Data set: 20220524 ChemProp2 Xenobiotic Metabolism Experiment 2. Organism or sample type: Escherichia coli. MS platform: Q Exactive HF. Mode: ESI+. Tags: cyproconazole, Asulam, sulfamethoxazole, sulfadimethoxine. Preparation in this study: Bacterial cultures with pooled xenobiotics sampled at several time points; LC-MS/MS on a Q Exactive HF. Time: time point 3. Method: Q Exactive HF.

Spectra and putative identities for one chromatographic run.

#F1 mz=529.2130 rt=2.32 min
strong (>30%): 501.2189 [C23H27F2N8O3+ loss of CO] 337.0872 221.1640
medium (5-30%): 193.1336 [C11H17N2O+] 309.0926 70.0657 [C4H8N+] 388.1352 119.0055 [C3HF2N2O+] 483.2083 [C23H25F2N8O2+ loss of CH2O2] 137.0714 407.6982 93.0380 321.0554 197.8499 110.0253 [C2H5FNO3+] 50.9019
Annotation: Formula only (level 4): ion C24H27F2N8O4+; adduct uncertain.

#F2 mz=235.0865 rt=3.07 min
strong (>30%): 235.0862 [precursor]
medium (5-30%): 207.0912 [C14H11N2+ loss of CO] 206.0842 [C14H10N2+•] 57.0704 224.8275 179.1060
weak (<5%): 206.1019 224.0297 63.0070
Annotation: Composition C15H11N2O+; not identified further. Confidence 1.00.

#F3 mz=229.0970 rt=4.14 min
strong (>30%): 201.1021 [C12H13N2O+ loss of CO] 181.0970
medium (5-30%): 219.8481 229.0977 [precursor] 158.0597 [C10H8NO+ loss of C3H5NO] 118.0647 [C8H8N+ loss of C5H5NO2] 130.0649 [C9H8N+ loss of C4H5NO2] 159.0914 [C10H11N2+ loss of C3H2O2] 84.0447 [C4H6NO+ loss of C9H7NO] 211.0866 [C13H11N2O+ loss of H2O] 131.0738 184.0749 [C12H10NO+ loss of CH3NO] 157.0522 170.0595 [C11H8NO+ loss of C2H5NO] 158.0832
weak (<5%): 191.8841 81.9872
Annotation: Composition C13H13N2O2+; not identified further. Confidence 1.00.

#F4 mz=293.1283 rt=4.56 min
strong (>30%): 130.0652 [C9H8N+ loss of C9H9NO2] 136.0756 [C8H10NO+ loss of C10H7NO]
medium (5-30%): 236.1068 [C16H14NO+ loss of C2H3NO] 119.0493 [C8H7O+ loss of C10H10N2O] 121.0649 [C8H9O+ loss of C10H8N2O] 248.1066 [C17H14NO+ loss of CH3NO]
weak (<5%): 91.0548 [C7H7+] 158.0601 222.0923 265.1333 145.0759 171.0915 107.0495 131.0491 70.0405 293.1292 [precursor]
Annotation: Level 4: C18H17N2O2+.

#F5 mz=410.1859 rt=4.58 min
strong (>30%): 130.0651 [C9H8N+] 136.0757 [C8H10NO+] 236.1069 [C16H14NO+ loss of C10H10N2O]
medium (5-30%): 293.1277 [C18H17N2O2+ loss of C8H7N] 265.1327 248.1073 [C17H14NO+ loss of C9H10N2O]
weak (<5%): 121.0649 [C8H9O+] 222.0909 [C15H12NO+ loss of C11H12N2O] 171.0914 158.0602 119.0489 199.0868 303.3248 91.0546 187.0864 236.0796 157.0521 107.0499 145.0761 162.0551 297.1840 236.1298 54.0707
Annotation: Ion C26H24N3O2+, likely [M+H]+ of C26H23N3O2; structure open. Likely class: Indoles and derivatives. Confidence 0.99.
Chance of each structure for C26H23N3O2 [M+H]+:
  O=C(Cc1c[nH]c2ccccc12)NCC(c1ccc(O)cc1)c1c[nH]c2ccccc12 (in silico) 14%
  none of these 86%

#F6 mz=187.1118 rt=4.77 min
strong (>30%): 105.0338 [C7H5O+ loss of C6H10]
medium (5-30%): 187.1116 [precursor] 88.0221 109.0650 [C7H9O+ loss of C6H6] 91.0549 [C7H7+ loss of C6H8O] 169.1010 [C13H13+ loss of H2O] 81.0703 [C6H9+ loss of C7H6O]
weak (<5%): 141.0697 83.0860 143.0853 159.1159 55.9350 174.0327 57.0707
Annotation: Composition C13H15O+; not identified further. Confidence 0.99.

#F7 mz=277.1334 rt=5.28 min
strong (>30%): 130.0652 [C9H8N+ loss of C9H9NO] 249.1385 [C17H17N2+ loss of CO] 105.0702 [C8H9+ loss of C10H8N2O] 120.0810 [C8H10N+ loss of C10H7NO] 220.1122 [C16H14N+ loss of C2H3NO]
medium (5-30%): 158.0599 [C10H8NO+ loss of C8H9N] 132.0810 [C9H10N+ loss of C9H7NO] 277.1341 [precursor]
weak (<5%): 232.1122 118.0652 157.0517 173.0706 206.0944 118.0513 145.0758 142.9661 219.8934 54.8992 148.0913
Annotation: Composition C18H17N2O+; not identified further. Confidence 0.99.

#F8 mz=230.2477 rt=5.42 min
strong (>30%): 57.0705 [C4H9+ loss of C10H23NO] 71.0861 [C5H11+ loss of C9H21NO] 230.2471 [precursor] 85.1014 [C6H13+ loss of C8H19NO]
medium (5-30%): 148.0864 149.0594 58.0657 [C3H8N+ loss of C11H24O] 67.9878
weak (<5%): 56.0191
Annotation: Composition C14H32NO+; not identified further. Confidence 1.00.

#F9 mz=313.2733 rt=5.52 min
strong (>30%): 57.0705 [C4H9+] 71.0861 [C5H11+] 313.2730 [precursor] 85.1016 [C6H13+] 95.0860 [C7H11+] 57.0341 [C3H5O+]
medium (5-30%): 83.0860 [C6H11+] 69.0705 [C5H9+] 81.0706 [C6H9+] 109.1016 [C8H13+] 67.0546 [C5H7+] 55.0547 [C4H7+] 97.1011 [C7H13+] 257.2463 239.2347 89.0601 80.9486 123.1170 [C9H15+ loss of C10H22O3]
weak (<5%): 68.0071 103.0754 [C5H11O2+] 174.9137 310.6729
Annotation: Composition C19H37O3+; not identified further. Likely class: Glycerolipids. May be an in-source fragment. Confidence 1.00.

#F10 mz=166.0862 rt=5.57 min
strong (>30%): 120.0808 [C8H10N+ loss of CH2O2] 124.0867
medium (5-30%): 142.9674
weak (<5%): 115.9638 166.0840 69.9390
Annotation: Ion C9H12NO2+, likely [M+H]+ of C9H11NO2; structure open. Confidence 0.98.
Chance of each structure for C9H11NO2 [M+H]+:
  Phenylalanine, NC(Cc1ccccc1)C(=O)O 22%
  none of these 78%

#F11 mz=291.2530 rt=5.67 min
strong (>30%): 89.0601 57.0705 [C4H9+] 71.0861 [C5H11+]
medium (5-30%): 85.1016 [C6H13+] 151.0962 [C6H15O4+ loss of C10H20] 133.0859
weak (<5%): 62.9823
Annotation: Ion C16H35O4+, likely [M+H]+ of C16H34O4; structure open. Likely class: Organooxygen compounds. Confidence 0.98.
Chance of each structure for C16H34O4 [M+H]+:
  2-[2-(2-decoxyethoxy)ethoxy]ethanol, CCCCCCCCCCOCCOCCOCCO 54%
  none of these 46%

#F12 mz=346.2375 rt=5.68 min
strong (>30%): 120.0809 [C8H10N+] 166.0860 [C9H12NO2+ loss of C12H20O]
medium (5-30%): 220.9269
weak (<5%): 148.1120 [C10H14N+ loss of C11H18O3] 74.0968 [C4H12N+] 105.0708 [C8H9+] 121.1014 83.0858 332.8293 81.0697 65.0067 55.0550 271.9761 79.0537 90.9404
Annotation: Ion C21H32NO3+, likely [M+H]+ of C21H31NO3; structure open. Likely class: Carboxylic acids and derivatives. Confidence 0.82.

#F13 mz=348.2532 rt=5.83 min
strong (>30%): 120.0809 [C8H10N+] 166.0861 [C9H12NO2+ loss of C12H22O]
medium (5-30%): 57.0705 [C4H9+]
weak (<5%): 95.0858 [C7H11+] 131.0487 [C9H7O+] 71.0859 [C5H11+] 149.0601 [C9H9O2+ loss of C12H25NO] 109.1014 [C8H13+] 85.1014 [C6H13+] 303.3229 81.0703 [C6H9+] 107.0488 304.0179 83.0859 [C6H11+]
Annotation: Putatively N-Dodecanoylphenylalanine (C21H33NO3, [M+H]+): CCCCCCCCCCCC(=O)NC(Cc1ccccc1)C(=O)O Chain, branch and double-bond positions are not determined.

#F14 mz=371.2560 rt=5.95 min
strong (>30%): 133.1013 [C10H13+] 329.2114 [C21H29O3+ loss of C3H6] 218.1362 241.1578
medium (5-30%): 218.1639 175.1482 [C13H19+ loss of C11H16O3] 153.0908 [C9H13O2+] 173.1314 175.1117 [C12H15O+ loss of C12H20O2] 100.1123 303.3466 98.9341 151.1105 147.0811 [C10H11O+] 329.8590 57.0052
Annotation: Composition C24H35O3+; not identified further. Confidence 0.95.

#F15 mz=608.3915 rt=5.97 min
strong (>30%): 467.3726 [C28H51O5+ loss of C2H8NO4P] 109.1014 [C8H13+] 67.0548 [C5H7+]
medium (5-30%): 57.0706 [C4H9+] 71.0859 [C5H11+] 173.1167 [C9H17O3+] 95.0859 [C7H11+] 81.0707 [C6H9+] 83.0860 [C6H11+] 85.1012 [C6H13+] 198.1478 180.1375 [C11H18NO+] 239.2362 [C16H31O+] 97.1012 [C7H13+] 229.1432 [C12H21O4+] 313.2730 [C19H37O3+] 123.1171 [C9H15+]
weak (<5%): 155.1058 111.0804 [C7H11O+] 71.0497 119.0852 71.8802 352.1477 225.1117 55.0550 530.2487 69.0701 246.2056
Annotation: Composition C30H59NO9P+; not identified further. Likely class: Glycerophospholipids. Confidence 0.99.

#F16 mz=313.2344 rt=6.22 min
strong (>30%): 313.2349 [precursor]
medium (5-30%): 57.0705 [C4H9+] 89.0348 71.0861 [C5H11+] 85.1015 [C6H13+]
weak (<5%): 184.8894 187.2388 212.7993 174.9192
Annotation: Ion C16H34NaO4+, likely [M+Na]+ of C16H34O4; structure open. Likely class: Organooxygen compounds. This ion alone may not settle the call. Confidence 0.92.

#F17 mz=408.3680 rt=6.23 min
strong (>30%): 89.0601 195.1224 [C8H19O5+] 133.0859
medium (5-30%): 74.0970 107.0703 [C4H11O3+] 151.0963 [C6H15O4+] 177.1123 57.0705 [C4H9+]
weak (<5%): 303.3377 71.0860 212.2130 103.8689 391.8588 216.7758 90.9486
Annotation: Composition C22H50NO5+; not identified further. Likely class: Organooxygen compounds. Confidence 0.99.

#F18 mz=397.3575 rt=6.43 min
strong (>30%): 397.3569 [precursor]
medium (5-30%): 105.0700 [C8H9+] 224.8867
weak (<5%): 293.2948 [C19H37N2+ loss of C8H8] 68.9232 314.2411 74.9294
Annotation: Composition C27H45N2+; not identified further. Confidence 0.96.

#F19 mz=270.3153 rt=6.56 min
strong (>30%): 57.0706 [C4H9+] 270.3148 [precursor] 71.0861 [C5H11+ loss of C13H29N] 85.1016 [C6H13+ loss of C12H27N] 60.0450
medium (5-30%): 69.0704 [C5H9+] 135.0029 70.0656 83.0861 [C6H11+ loss of C12H29N] 55.0549 [C4H7+] 84.0812 97.1015 [C7H13+ loss of C11H27N]
weak (<5%): 74.0107 98.0959 150.1932
Annotation: Composition C18H40N+; not identified further. Likely class: Organonitrogen compounds. Confidence 1.00.

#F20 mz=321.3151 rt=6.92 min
strong (>30%): 69.0704 [C5H9+] 83.0859 [C6H11+] 95.0859 [C7H11+] 97.1015 [C7H13+] 81.0704 [C6H9+] 321.3143 [precursor] 55.0549 [C4H7+] 57.0705 [C4H9+] 109.1015 [C8H13+] 184.8893 67.0549 [C5H7+]
medium (5-30%): 303.3056 [C22H39+ loss of H2O] 121.1015 [C9H13+] 111.1170 [C8H15+] 71.0861 [C5H11+] 107.0857 [C8H11+] 135.1169 [C10H15+ loss of C12H26O] 93.0703 [C7H9+] 123.1165 [C9H15+ loss of C13H26O] 224.8950 149.1325 [C11H17+ loss of C11H24O] 85.1014 [C6H13+] 137.1327 [C10H17+ loss of C12H24O] 111.0808 [C7H11O+] 125.1331 [C9H17+ loss of C13H24O] 294.7418 89.9192 80.9509
Annotation: Composition C22H41O+; not identified further. Likely class: Fatty Acyls. Confidence 1.00.
